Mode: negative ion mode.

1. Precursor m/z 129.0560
strong (>30%): 85.030 [C4H5O2- loss of C2H4O] 129.056 [precursor]
medium (5-30%): 55.019 [C3H3O- loss of C3H6O2] 57.034 [C3H5O- loss of C3H4O2] 59.014 [C2H3O2- loss of C4H6O] 67.019 [C4H3O- loss of C2H6O2] 73.030 [C3H5O2- loss of C3H4O] 83.014 [C4H3O2- loss of C2H6O] 88.040 101.024 [C4H5O3- loss of C2H4]
Call: Ion formula C6H9O3-; adduct and structure open. Estimated probability 1.00. Energy setting: 27.5.

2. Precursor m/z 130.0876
strong (>30%): 130.088 [precursor]
weak (<5%): 69.064 71.014 [C3H3O2- loss of C3H9N] 73.029 [C3H5O2- loss of C3H7N] 85.030 [C4H5O2- loss of C2H7N] 87.045 [C4H7O2- loss of C2H5N] 88.040 [C3H6NO2- loss of C3H6] 126.050
Call: Ion C6H12NO2-, likely [M-H]- of C6H13NO2; structure open. Estimated probability 0.94. Energy setting: 27.5.

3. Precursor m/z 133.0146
strong (>30%): 71.014 [C3H3O2- loss of CH2O3] 115.004 [C4H3O4- loss of H2O]
medium (5-30%): 72.993 [C2HO3- loss of C2H4O2] 89.025 [C3H5O3- loss of CO2] 133.015 [precursor]
weak (<5%): 116.008
Call: [M-H]-, C4H6O5, O=C(O)CC(O)C(=O)O, Malic acid [level 2]. Belongs to Hydroxy acids and derivatives. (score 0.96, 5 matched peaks). Energy setting: 27.5.

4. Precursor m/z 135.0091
strong (>30%): 91.019
medium (5-30%): 65.003 [C4HO- loss of C3H2O2] 75.009 85.030 92.022 99.926 107.050 135.009 [precursor]
weak (<5%): 71.014
Call: Ion C7H3O3-, likely [M-H]- of C7H4O3; structure open. Estimated probability 0.90. Energy setting: 27.5.
Possible structures for C7H4O3 [M-H]- (probability): 7-oxabicyclo[2.2.1]hepta-1,3,5-triene-2-carboxylic acid, O=C(O)c1cc2ccc1o2 (0.06) | 7-oxabicyclo[4.1.0]hepta-1(6),2,4-triene-3-carboxylic acid, O=C(O)c1ccc2c(c1)O2 (0.05) | 5-ethynylfuran-2-carboxylic acid, C#Cc1ccc(C(=O)O)o1 (0.03) | none of these (0.86)

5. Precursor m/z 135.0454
strong (>30%): 135.045 [precursor]
weak (<5%): 60.084 66.972 71.014 [C3H3O2- loss of C5H4] 73.030 81.035 [C5H5O- loss of C3H2O] 85.030 [C4H5O2- loss of C4H2] 89.040 [C7H5- loss of CH2O2] 91.055 [C7H7- loss of CO2] 92.051 106.043 [C7H6O-•] 107.051 [C7H7O- loss of CO] 108.022 [C6H4O2-•] 117.035 [C8H5O- loss of H2O]
Call: Ion formula C8H7O2-; adduct and structure open. Estimated probability 1.00. Energy setting: 27.5.

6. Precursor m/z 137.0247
strong (>30%): 93.035 [C6H5O- loss of CO2]
medium (5-30%): 94.038 137.025 [precursor]
weak (<5%): 74.991
Call: Ion C7H5O3-, likely [M-H]- of C7H6O3; structure open. Estimated probability 0.99. Energy setting: 27.5.
Possible structures for C7H6O3 [M-H]- (probability): Salicylic acid, O=C(O)c1ccccc1O (0.43) | 4-oxocyclohexa-2,5-diene-1-carboxylic acid, O=C1C=CC(C(=O)O)C=C1 (0.12) | O=C(O)C1=CC(=CO)C=C1 (0.08) | 3-hydroxybenzoic acid, O=C(O)c1cccc(O)c1 (0.07) | none of these (0.30)

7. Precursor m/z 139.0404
strong (>30%): 71.050 95.050 [C6H7O- loss of CO2] 97.030 [C5H5O2- loss of C2H2O] 111.009 [C5H3O3- loss of C2H4] 139.040 [precursor]
medium (5-30%): 55.019 [C3H3O- loss of C4H4O2] 67.019 [C4H3O- loss of C3H4O2] 68.998 [C3HO2- loss of C4H6O] 69.035 [C4H5O- loss of C3H2O2] 83.014 [C4H3O2- loss of C3H4O] 95.014 [C5H3O2- loss of C2H4O] 98.033 109.026 124.017 [C6H4O3-•]
weak (<5%): 93.035 [C6H5O- loss of CH2O2] 96.046 112.012 123.009
Call: Ion formula C7H7O3-; adduct and structure open. Estimated probability 1.00. Energy setting: 27.5.

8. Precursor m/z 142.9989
strong (>30%): 71.014 [C3H3O2- loss of C2O3] 124.988 142.999 [precursor]
medium (5-30%): 53.003 [C3HO- loss of C2H2O4] 59.014 [C2H3O2- loss of C3O3] 68.998 [C3HO2- loss of C2H2O3] 80.998 [C4HO2- loss of CH2O3] 87.009 [C3H3O3- loss of C2O2] 96.993 [C4HO3- loss of CH2O2] 112.988 [C4HO4- loss of CH2O] 140.983
weak (<5%): 77.103 99.045 115.004 [C4H3O4- loss of CO] 140.127
Call: Formula only (level 4): ion C5H3O5-; adduct uncertain. Energy setting: 27.5.

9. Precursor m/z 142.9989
strong (>30%): 71.014 [C3H3O2- loss of C2O3] 124.988 142.999 [precursor]
medium (5-30%): 53.003 [C3HO- loss of C2H2O4] 80.998 [C4HO2- loss of CH2O3] 87.009 [C3H3O3- loss of C2O2] 96.993 [C4HO3- loss of CH2O2] 112.988 [C4HO4- loss of CH2O] 115.004 [C4H3O4- loss of CO] 140.983
weak (<5%): 59.014 [C2H3O2- loss of C3O3] 68.998 [C3HO2- loss of C2H2O3] 71.103 72.017 73.029 83.014 85.030
Call: The ion is best explained as C5H3O5-. Energy setting: 27.5.

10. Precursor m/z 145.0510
strong (>30%): 83.050 [C5H7O- loss of CH2O3] 101.061 [C5H9O2- loss of CO2] 145.050 [precursor]
medium (5-30%): 81.035 [C5H5O- loss of CH2O2 + H2O] 102.057 102.063
weak (<5%): 84.054 118.030 127.040 [C6H7O3- loss of H2O]
Call: Ion formula C6H9O4-; adduct and structure open. Likely class: Fatty Acyls. Estimated probability 1.00. Energy setting: 27.5.

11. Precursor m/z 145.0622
strong (>30%): 102.056 [C4H8NO2- loss of HNCO] 128.036 [C5H6NO3- loss of NH3]
medium (5-30%): 74.025 [C2H4NO2- glycinate] 84.046 [C4H6NO- loss of CH3NO2] 101.072 [C4H9N2O- loss of CO2] 109.041 [C5H5N2O- loss of 2 H2O] 127.052 [C5H7N2O2- loss of H2O] 145.062 [precursor]
weak (<5%): 125.036
Call: [M-H]-, C5H10N2O3, N=C(O)CCC(N)C(=O)O, Glutamine [level 2]. Belongs to Organic acids and derivatives / Carboxylic acids and derivatives. Energy setting: 27.5.

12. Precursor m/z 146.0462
strong (>30%): 102.056 [C4H8NO2- loss of CO2] 128.036 [C5H6NO3- loss of H2O]
medium (5-30%): 146.046 [precursor]
weak (<5%): 103.060
Call: Formula only (level 4): C5H9NO4, [M-H]-. Energy setting: 27.5.

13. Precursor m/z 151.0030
strong (>30%): 79.019 [C5H3O- loss of C2O3]
medium (5-30%): 66.035 71.014 80.022 107.050 123.046 136.017 151.004 [precursor]
weak (<5%): 59.014 101.025 122.038
Call: Ion formula C7H3O4-; adduct and structure open. Estimated probability 0.93. Energy setting: 27.5.

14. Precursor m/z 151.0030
strong (>30%): 79.019 [C5H3O- loss of C2O3]
medium (5-30%): 66.035 71.014 80.022 107.050 123.046 136.017 151.004 [precursor]
weak (<5%): 59.014 101.025 122.038
Call: Ion formula C7H3O4-; adduct and structure open. Estimated probability 0.93. Energy setting: 27.5.

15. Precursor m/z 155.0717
strong (>30%): 85.030 [C4H5O2- loss of C4H6O]
medium (5-30%): 59.014 [C2H3O2- loss of C6H8O] 83.014 [C4H3O2- loss of C4H8O] 85.066 [C5H9O- loss of C3H2O2] 93.035 [C6H5O- loss of C2H6O2] 113.061 [C6H9O2- loss of C2H2O] 114.056 155.072 [precursor]
weak (<5%): 111.045 [C6H7O2- loss of C2H4O]
Call: Ion formula C8H11O3-; adduct and structure open. Estimated probability 1.00. Energy setting: 27.5.

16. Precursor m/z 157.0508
strong (>30%): 84.993 [C3HO3- loss of C4H8O]
medium (5-30%): 59.014 [C2H3O2- loss of C5H6O2] 99.009 [C4H3O3- loss of C3H6O] 112.923 113.061 [C6H9O2- loss of CO2] 115.004 [C4H3O4- loss of C3H6] 125.061 127.004 [C5H3O4- loss of C2H6] 128.983
weak (<5%): 85.030 [C4H5O2- loss of C3H4O2]
Call: Ion formula C7H9O4-; adduct and structure open. Estimated probability 0.97. Energy setting: 27.5.

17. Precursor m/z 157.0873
strong (>30%): 127.077 [C7H11O2- loss of CH2O] 157.087 [precursor]
medium (5-30%): 59.014 [C2H3O2- loss of C6H10O] 71.014 [C3H3O2- loss of C5H10O] 109.066 [C7H9O- loss of CH4O2] 127.004 139.077 [C8H11O2- loss of H2O]
weak (<5%): 83.050 [C5H7O- loss of C3H6O2] 84.993 [C3HO3- loss of C5H12] 99.009 [C4H3O3- loss of C4H10] 111.082 [C7H11O- loss of CH2O2] 113.061 [C6H9O2- loss of C2H4O] 115.004 128.080 140.080
Call: Ion formula C8H13O3-; adduct and structure open. Estimated probability 1.00. Energy setting: 27.5.

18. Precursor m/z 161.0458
strong (>30%): 57.034 [C3H5O- loss of C3H4O4] 99.045 [C5H7O2- loss of CH2O3] 101.025 [C4H5O3- loss of C2H4O2]
medium (5-30%): 59.014 [C2H3O2- acetate or sugar cross-ring ion] 161.046 [precursor]
weak (<5%): 100.049
Call: [M-H]-, C6H10O5, C(C(=O)O)C(C)(O)CC(=O)O, Meglutol [level 2]. Belongs to Fatty Acyls. Energy setting: 27.5.

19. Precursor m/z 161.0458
strong (>30%): 57.035 [C3H5O- loss of C3H4O4] 99.045 [C5H7O2- loss of CH2O3] 101.025 [C4H5O3- loss of C2H4O2]
medium (5-30%): 59.014 [C2H3O2- acetate or sugar cross-ring ion] 161.046 [precursor]
weak (<5%): 100.049
Call: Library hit: Meglutol; C6H10O5; [M-H]-; CC(O)(CC(=O)O)CC(=O)O. Class: Fatty Acyls. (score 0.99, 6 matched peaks). Energy setting: 27.5.

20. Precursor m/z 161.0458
strong (>30%): 57.034 [C3H5O- loss of C3H4O4] 99.045 [C5H7O2- loss of CH2O3] 101.025 [C4H5O3- loss of C2H4O2]
medium (5-30%): 59.014 [C2H3O2- loss of C4H6O3] 161.046 [precursor]
weak (<5%): 100.049
Call: Ion formula C6H9O5-; adduct and structure open. Estimated probability 0.91. Energy setting: 27.5.

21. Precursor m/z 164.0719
strong (>30%): 72.009 [C2H2NO2- loss of C7H8] 147.045 [C9H7O2- loss of NH3] 164.072 [precursor]
medium (5-30%): 121.030 [C7H5O2- loss of C2H5N] 148.049
Call: [M-H]- of Phenylalanine (C9H11NO2); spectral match. NC(Cc1ccccc1)C(=O)O. Class: Organic acids and derivatives > Carboxylic acids and derivatives. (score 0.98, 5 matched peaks). Energy setting: 27.5.

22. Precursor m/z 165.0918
strong (>30%): 121.030 [C7H5O2- loss of C3H8] 165.092 [precursor]
medium (5-30%): 72.993 77.040 [C6H5- loss of C4H8O2] 93.035 [C6H5O- loss of C4H8O] 119.051 [C8H7O- loss of C2H6O] 121.066 [C8H9O- loss of C2H4O] 121.103 [C9H13- loss of CO2] 123.082 [C8H11O- loss of C2H2O] 137.025 147.045 148.048 150.032
weak (<5%): 81.035 [C5H5O- loss of C5H8O] 92.999 109.030 [C6H5O2- loss of C4H8] 122.033
Call: Ion formula C10H13O2-; adduct and structure open. Estimated probability 1.00. Energy setting: 27.5.

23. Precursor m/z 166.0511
strong (>30%): 166.051 [precursor]
medium (5-30%): 108.022 [C6H4O2-•] 121.030 [C7H5O2- loss of CH3NO] 123.045 [C7H7O2- loss of HNCO] 136.053 151.028 [C7H5NO3-•] 152.012
weak (<5%): 66.035 [C4H4N- loss of C4H4O3] 80.051 [C5H6N- loss of C3H2O3] 95.014 [C5H3O2- loss of C3H5NO] 95.050 [C6H7O- loss of C2HNO2] 122.033 122.061 [C7H8NO- loss of CO2] 123.009 125.024 [C6H5O3- loss of C2H3N] 148.049 151.004
Call: Ion C8H8NO3-, likely [M-H]- of C8H9NO3; structure open. Likely class: Phenols. Estimated probability 0.98. Energy setting: 27.5.
Possible structures for C8H9NO3 [M-H]- (probability): 4-ethyl-2-nitrophenol, CCc1ccc(O)c([N+](=O)[O-])c1 (0.16) | none of these (0.84)

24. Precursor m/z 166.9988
strong (>30%): 95.014 [C5H3O2- loss of C2O3] 108.022 123.009 123.045 152.012
medium (5-30%): 91.019 166.999 [precursor]
weak (<5%): 67.019 [C4H3O- loss of C3O4] 96.017 124.017 153.015
Call: Ion C7H3O5-, likely [M-H]- of C7H4O5; structure open. Estimated probability 0.93. Energy setting: 27.5.
Possible structures for C7H4O5 [M-H]- (probability): O=C(O)C1=CC(=O)C(=O)C(O)=C1 (0.10) | O=C(O)C1=CC(=O)C(O)=CC1=O (in silico) (0.05) | 3-(2,5-dioxofuran-3-yl)prop-2-enoic acid, O=C(O)C=CC1=CC(=O)OC1=O (0.04) | O=C(O)C1=CC(=O)C2OC2C1=O (in silico) (0.03) | none of these (0.78)

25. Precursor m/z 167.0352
strong (>30%): 81.035 [C5H5O- loss of C3H2O3] 95.050 [C6H7O- loss of C2O3] 97.030 [C5H5O2- loss of C3H2O2] 99.045 139.040 [C7H7O3- loss of CO] 167.035 [precursor]
medium (5-30%): 55.019 [C3H3O- loss of C5H4O3] 69.035 [C4H5O- loss of C4H2O3] 71.050 83.014 [C4H3O2- loss of C4H4O2] 108.022 [C6H4O2-•] 123.045 [C7H7O2- loss of CO2] 125.025 [C6H5O3- loss of C2H2O] 137.025 [C7H5O3- loss of CH2O] 138.032 [C7H6O3-•] 152.012 [C7H4O4-•]
weak (<5%): 82.038 105.035 [C7H5O- loss of CH2O3]
Call: Ion C8H7O4-, likely [M-H]- of C8H8O4; structure open. Estimated probability 0.99. Energy setting: 27.5.

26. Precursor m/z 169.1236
strong (>30%): 71.050 [C4H7O- loss of C6H10O] 123.082 [C8H11O- loss of C2H6O] 125.097 [C8H13O- loss of C2H4O] 167.108 169.124 [precursor]
medium (5-30%): 57.034 [C3H5O- loss of C7H12O] 95.050 [C6H7O- loss of C4H10O] 97.066 [C6H9O- loss of C4H8O] 109.066 [C7H9O- loss of C3H8O] 113.061 [C6H9O2- loss of C4H8] 125.025 128.072 151.113 [C10H15O- loss of H2O] 152.084 153.093 [C9H13O2- loss of CH4]
weak (<5%): 108.058 113.097 [C7H13O- loss of C3H4O] 124.085
Call: Ion formula C10H17O2-; adduct and structure open. Estimated probability 1.00. Energy setting: 27.5.

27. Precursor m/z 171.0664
strong (>30%): 127.077 [C7H11O2- loss of CO2] 130.088
medium (5-30%): 109.066 [C7H9O- loss of CH2O3] 128.080
weak (<5%): 59.014 [C2H3O2- loss of C6H8O2]
Call: Ion C8H11O4-, likely [M-H]- of C8H12O4; structure open. Estimated probability 0.98. Energy setting: 27.5.

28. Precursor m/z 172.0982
strong (>30%): 93.035 [C6H5O- loss of C2H9NO2] 130.088 [C6H12NO2- loss of C2H2O]
medium (5-30%): 73.030 [C3H5O2- loss of C5H9NO] 111.045 [C6H7O2- loss of C2H7NO] 131.091 137.025 172.098 [precursor]
weak (<5%): 67.019 [C4H3O- loss of C4H11NO2] 83.050 [C5H7O- loss of C3H7NO2]
Call: Ion C8H14NO3-, likely [M-H]- of C8H15NO3; structure open. Likely class: Carboxylic acids and derivatives. Estimated probability 0.99. Energy setting: 27.5.
Possible structures for C8H15NO3 [M-H]- (probability): N-acetyl-l-leucine, CC(=O)NC(CC(C)C)C(=O)O (0.06) | N-acetyl-d-norleucine, CCCCC(NC(C)=O)C(=O)O (0.06) | N-Acetyl-allo-isoleucine, CCC(C)C(NC(C)=O)C(=O)O (0.05) | none of these (0.83)

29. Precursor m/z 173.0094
strong (>30%): 71.014 [C3H3O2- loss of C3H2O4] 73.030 [C3H5O2- loss of C3O4] 93.035 99.009 [C4H3O3- loss of C2H2O3] 112.988 [C4HO4- loss of C2H4O2] 124.988 142.999 [C5H3O5- loss of CH2O]
medium (5-30%): 55.019 [C3H3O- loss of C3H2O5] 59.014 [C2H3O2- loss of C4H2O4] 83.014 [C4H3O2- loss of C2H2O4] 83.050 85.030 [C4H5O2- loss of C2O4] 99.045 111.009 [C5H3O3- loss of CH2O3] 111.045 115.004 [C4H3O4- loss of C2H2O2] 137.025 173.009 [precursor]
Call: Formula C6H6O6, ion [M-H]-. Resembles Dehydroascorbic acid (O=C1OC(C(O)CO)C(=O)C1=O) but not peak for peak; possibly an isomer. Class: Lactones. Energy setting: 27.5.

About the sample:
Species named by the depositors: Hypericum longistylum
Acquired on: Q Exactive
Data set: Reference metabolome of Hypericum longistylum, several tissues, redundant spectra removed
